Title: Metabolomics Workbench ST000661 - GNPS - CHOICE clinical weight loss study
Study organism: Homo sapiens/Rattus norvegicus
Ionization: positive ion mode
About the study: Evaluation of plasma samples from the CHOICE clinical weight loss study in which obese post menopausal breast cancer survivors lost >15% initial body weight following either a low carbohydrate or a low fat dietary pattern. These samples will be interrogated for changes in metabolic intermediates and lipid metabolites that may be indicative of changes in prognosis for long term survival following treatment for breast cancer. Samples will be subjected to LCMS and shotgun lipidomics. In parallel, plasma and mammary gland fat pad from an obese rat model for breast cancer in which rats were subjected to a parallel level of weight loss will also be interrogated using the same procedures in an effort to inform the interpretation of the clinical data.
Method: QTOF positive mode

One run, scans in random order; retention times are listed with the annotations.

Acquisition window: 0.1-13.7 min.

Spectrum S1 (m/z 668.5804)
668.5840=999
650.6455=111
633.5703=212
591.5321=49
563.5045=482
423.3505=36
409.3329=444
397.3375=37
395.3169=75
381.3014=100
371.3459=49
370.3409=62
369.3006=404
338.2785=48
Composition C40H78NO6+; not identified further. Class: Glycerolipids. Retention time: 8.6 min.
Annotated peaks: 369.3006: C22H41O4+; 381.3014: C23H41O4+; 395.3169: C24H43O4+; 409.3329: C25H45O4+; 563.5045: C36H67O4+; 591.5321: C38H71O4+ (loss of C2H7NO2); 633.5703: C40H75NO4+•; 668.5840: precursor

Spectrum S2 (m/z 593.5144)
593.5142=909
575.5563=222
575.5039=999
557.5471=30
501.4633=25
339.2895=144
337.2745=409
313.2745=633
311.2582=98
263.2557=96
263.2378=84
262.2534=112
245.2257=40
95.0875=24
Composition C37H69O5+; not identified further. Class: Glycerolipids. Retention time: 7.5 min.
Annotated peaks: 263.2378: C18H31O+; 311.2582: C19H35O3+; 313.2745: C19H37O3+; 337.2745: C21H37O3+; 339.2895: C21H39O3+; 575.5039: C37H67O4+ (loss of H2O); 593.5142: precursor

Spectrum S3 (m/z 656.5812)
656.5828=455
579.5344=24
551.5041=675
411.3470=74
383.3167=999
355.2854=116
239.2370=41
Likely formula C39H74O6 ([M+NH4]+, ion C39H78NO6+). Class: Glycerolipids. Retention time: 8.8 min.
Annotated peaks: 239.2370: C16H31O+; 355.2854: C21H39O4+; 383.3167: C23H43O4+; 411.3470: C25H47O4+; 551.5041: C35H67O4+; 656.5828: precursor

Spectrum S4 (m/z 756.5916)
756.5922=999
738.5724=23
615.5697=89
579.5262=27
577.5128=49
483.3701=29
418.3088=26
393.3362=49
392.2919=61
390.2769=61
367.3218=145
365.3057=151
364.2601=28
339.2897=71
Likely formula C43H82NO7P ([M+H]+, ion C43H83NO7P+). Class: Glycerophospholipids. Retention time: 7.7 min.
Annotated peaks: 339.2897: C21H39O3+; 364.2601: C18H39NO4P+; 365.3057: C23H41O3+; 367.3218: C23H43O3+; 390.2769: C20H41NO4P+; 392.2919: C20H43NO4P+; 393.3362: C25H45O3+; 418.3088: C22H45NO4P+; 615.5697: C41H75O3+; 756.5922: precursor

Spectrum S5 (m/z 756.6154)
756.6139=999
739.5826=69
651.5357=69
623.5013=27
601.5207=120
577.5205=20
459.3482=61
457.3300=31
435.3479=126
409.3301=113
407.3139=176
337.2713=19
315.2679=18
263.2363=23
Lipid: TG 44:6 (C47H78O6, [M+NH4]+). Retention time: 8.5 min.
Annotated peaks: 263.2363: C18H31O+; 315.2679: C22H35O+; 407.3139: C25H43O4+; 409.3301: C25H45O4+; 435.3479: C27H47O4+; 457.3300: C29H45O4+; 459.3482: C29H47O4+; 577.5205: C37H69O4+; 601.5207: C39H69O4+; 623.5013: C41H67O4+; 651.5357: C43H71O4+; 756.6139: precursor

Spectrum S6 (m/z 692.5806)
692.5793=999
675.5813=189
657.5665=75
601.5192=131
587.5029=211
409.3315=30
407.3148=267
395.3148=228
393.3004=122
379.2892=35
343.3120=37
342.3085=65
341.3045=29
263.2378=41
Composition C42H78NO6+; not identified further. Class: Glycerolipids. Retention time: 8.4 min.
Annotated peaks: 263.2378: C18H31O+; 341.3045: C21H41O3+; 379.2892: C26H37NO+•; 393.3004: C24H41O4+; 395.3148: C24H43O4+; 407.3148: C25H43O4+; 409.3315: C25H45O4+; 587.5029: C38H67O4+; 601.5192: C39H69O4+ (loss of C3H9NO2); 657.5665: C42H75NO4+•; 675.5813: C42H77NO5+•; 692.5793: precursor

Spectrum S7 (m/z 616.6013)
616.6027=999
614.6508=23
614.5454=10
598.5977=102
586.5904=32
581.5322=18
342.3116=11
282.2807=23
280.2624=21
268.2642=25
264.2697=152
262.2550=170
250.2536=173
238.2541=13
Fragments are those of a ceramide. Mass fits Cer 41:2;O2, C41H79NO3, as [M+H-H2O]+. Only the total of carbons and double bonds is known. Retention time: 8.2 min.
Annotated peaks: 238.2541: C16H32N+; 250.2536: C17H32N+; 264.2697: C18H34N+; 268.2642: C17H34NO+; 280.2624: C18H34NO+; 282.2807: C18H36NO+; 586.5904: C40H76NO+ (loss of CH2O); 616.6027: precursor

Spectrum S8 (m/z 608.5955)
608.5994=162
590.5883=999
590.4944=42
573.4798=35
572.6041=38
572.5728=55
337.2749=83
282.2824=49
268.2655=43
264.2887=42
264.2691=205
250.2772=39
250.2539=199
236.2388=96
Likely formula C39H77NO3 ([M+H]+, ion C39H78NO3+). Class: Sphingolipids. Retention time: 8.2 min.
Annotated peaks: 236.2388: C16H30N+; 250.2539: C17H32N+; 264.2691: C18H34N+; 590.5883: C39H76NO2+ (loss of H2O); 608.5994: precursor

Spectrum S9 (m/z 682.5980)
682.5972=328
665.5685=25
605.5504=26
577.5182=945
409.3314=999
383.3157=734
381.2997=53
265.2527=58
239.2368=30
Likely formula C41H76O6 ([M+NH4]+, ion C41H80NO6+). Class: Glycerolipids. Retention time: 8.8 min.
Annotated peaks: 265.2527: C18H33O+; 381.2997: C23H41O4+; 383.3157: C23H43O4+; 409.3314: C25H45O4+; 577.5182: C37H69O4+; 682.5972: precursor

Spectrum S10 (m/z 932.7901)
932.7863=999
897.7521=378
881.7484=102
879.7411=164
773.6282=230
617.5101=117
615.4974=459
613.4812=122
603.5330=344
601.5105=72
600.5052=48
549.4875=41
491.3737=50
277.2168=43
Composition C57H106NO8+; not identified further. Class: Glycerolipids. Retention time: 8.9 min.
Annotated peaks: 277.2168: C18H29O2+; 491.3737: C30H51O5+; 549.4875: C35H65O4+; 601.5105: C38H67NO4+•; 603.5330: C39H71O4+; 615.4974: C39H67O5+; 773.6282: C48H85O7+; 879.7411: C57H99O6+ (loss of 2 H2O + NH3); 881.7484: C56H99NO6+•; 897.7521: C57H101O7+ (loss of H2O + NH3); 932.7863: precursor

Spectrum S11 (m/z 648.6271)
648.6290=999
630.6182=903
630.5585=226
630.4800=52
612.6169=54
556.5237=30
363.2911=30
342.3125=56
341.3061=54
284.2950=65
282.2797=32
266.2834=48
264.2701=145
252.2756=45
Likely formula C42H81NO3 ([M+H]+, ion C42H82NO3+). Class: Sphingolipids. Retention time: 8.2 min.
Annotated peaks: 264.2701: C18H34N+; 266.2834: C18H36N+; 284.2950: C18H38NO+; 341.3061: C21H41O3+; 630.6182: C42H80NO2+ (loss of H2O); 648.6290: precursor

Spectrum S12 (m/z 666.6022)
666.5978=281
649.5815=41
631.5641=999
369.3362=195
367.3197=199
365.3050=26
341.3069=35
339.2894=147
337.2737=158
Likely formula C41H76O5 ([M+NH4]+, ion C41H80NO5+). Class: Glycerolipids. Retention time: 8.5 min.
Annotated peaks: 337.2737: C21H37O3+; 339.2894: C21H39O3+; 367.3197: C23H43O3+; 369.3362: C23H45O3+; 631.5641: C41H75O4+ (loss of H2O + NH3); 666.5978: precursor

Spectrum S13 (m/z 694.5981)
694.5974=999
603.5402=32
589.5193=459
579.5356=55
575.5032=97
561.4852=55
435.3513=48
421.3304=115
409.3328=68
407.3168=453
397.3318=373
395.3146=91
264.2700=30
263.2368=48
Likely formula C42H76O6 ([M+NH4]+, ion C42H80NO6+). Class: Glycerolipids. Retention time: 8.7 min.
Annotated peaks: 263.2368: C18H31O+; 264.2700: C18H34N+; 395.3146: C24H43O4+; 397.3318: C24H45O4+; 407.3168: C25H43O4+; 409.3328: C25H45O4+; 421.3304: C26H45O4+; 575.5032: C37H67O4+; 579.5356: C37H71O4+; 589.5193: C38H69O4+; 694.5974: precursor

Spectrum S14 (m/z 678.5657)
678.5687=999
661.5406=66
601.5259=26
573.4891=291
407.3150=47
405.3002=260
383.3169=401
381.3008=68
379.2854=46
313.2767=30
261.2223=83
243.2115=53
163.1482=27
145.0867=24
Likely formula C41H72O6 ([M+NH4]+, ion C41H76NO6+). Class: Glycerolipids. Retention time: 8.2 min.
Annotated peaks: 145.0867: C7H13O3+; 163.1482: C12H19+; 243.2115: C18H27+; 261.2223: C18H29O+; 379.2854: C23H39O4+; 381.3008: C23H41O4+; 383.3169: C23H43O4+; 405.3002: C25H41O4+; 407.3150: C25H43O4+; 573.4891: C37H65O4+; 661.5406: C41H73O6+ (loss of NH3); 678.5687: precursor

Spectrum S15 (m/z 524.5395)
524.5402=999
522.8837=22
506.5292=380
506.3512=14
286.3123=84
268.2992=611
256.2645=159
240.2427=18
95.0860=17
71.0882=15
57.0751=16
Likely formula C34H69NO2 ([M+H]+, ion C34H70NO2+). Retention time: 7.4 min.
Candidates for C34H69NO2 [M+H]+, with the chance of each: N-[(2S,3R)-3-hydroxyoctadecan-2-yl]hexadecanamide, CCCCCCCCCCCCCCCC(=O)NC(C)C(O)CCCCCCCCCCCCCCC: 30%; other: 70%
Annotated peaks: 256.2645: C16H34NO+; 268.2992: C18H38N+; 286.3123: C18H40NO+; 506.5292: C34H68NO+ (loss of H2O); 524.5402: precursor

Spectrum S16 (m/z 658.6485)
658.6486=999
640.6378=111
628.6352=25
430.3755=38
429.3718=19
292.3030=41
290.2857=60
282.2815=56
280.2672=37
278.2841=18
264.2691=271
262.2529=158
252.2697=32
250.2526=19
Composition C44H84NO2+; not identified further. Retention time: 8.9 min.
Annotated peaks: 250.2526: C17H32N+; 252.2697: C17H34N+; 262.2529: C18H32N+; 264.2691: C18H34N+; 278.2841: C19H36N+; 290.2857: C20H36N+; 640.6378: C44H82NO+ (loss of H2O); 658.6486: precursor

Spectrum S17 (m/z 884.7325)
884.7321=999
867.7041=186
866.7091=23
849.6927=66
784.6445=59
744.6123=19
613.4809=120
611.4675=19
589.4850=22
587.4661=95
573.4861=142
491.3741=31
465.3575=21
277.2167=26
Composition C55H98NO7+; not identified further. Class: Glycerolipids. Retention time: 8.7 min.
Annotated peaks: 277.2167: C18H29O2+; 465.3575: C28H49O5+; 491.3741: C30H51O5+; 573.4861: C37H65O4+; 587.4661: C37H63O5+; 589.4850: C37H65O5+; 611.4675: C39H63O5+; 613.4809: C39H65O5+; 744.6123: C46H82NO6+; 784.6445: C49H86NO6+; 867.7041: C55H95O7+ (loss of NH3); 884.7321: precursor

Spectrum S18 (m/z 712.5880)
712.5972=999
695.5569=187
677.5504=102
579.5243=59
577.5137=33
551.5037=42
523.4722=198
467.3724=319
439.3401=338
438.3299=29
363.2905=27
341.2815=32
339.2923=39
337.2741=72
DG 42:7, C45H74O5, [M+NH4]+; diacylglycerol by its class-specific fragments. Retention time: 7.8 min.
Annotated peaks: 337.2741: C21H37O3+; 339.2923: C24H37N+•; 363.2905: C23H39O3+; 439.3401: C26H47O5+; 467.3724: C28H51O5+; 523.4722: C33H63O4+; 551.5037: C35H67O4+; 677.5504: C45H73O4+ (loss of H2O + NH3)

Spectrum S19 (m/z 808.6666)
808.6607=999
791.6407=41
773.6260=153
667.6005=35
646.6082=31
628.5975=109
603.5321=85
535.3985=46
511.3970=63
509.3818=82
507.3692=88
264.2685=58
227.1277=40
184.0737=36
Fragments are those of a hexosylceramide. Mass fits HexCer 18:1;O2/24:2, C48H89NO8, as [M+H]+. Retention time: 7.7 min.
Annotated peaks: 227.1277: C12H19O4+; 264.2685: C18H34N+; 507.3692: C30H51O6+; 509.3818: C30H53O6+; 535.3985: C32H55O6+; 603.5321: C39H71O4+; 646.6082: C46H78O+•; 667.6005: C45H79O3+; 773.6260: C48H85O7+ (loss of H2O + NH3); 791.6407: C48H87O8+ (loss of NH3); 808.6607: precursor
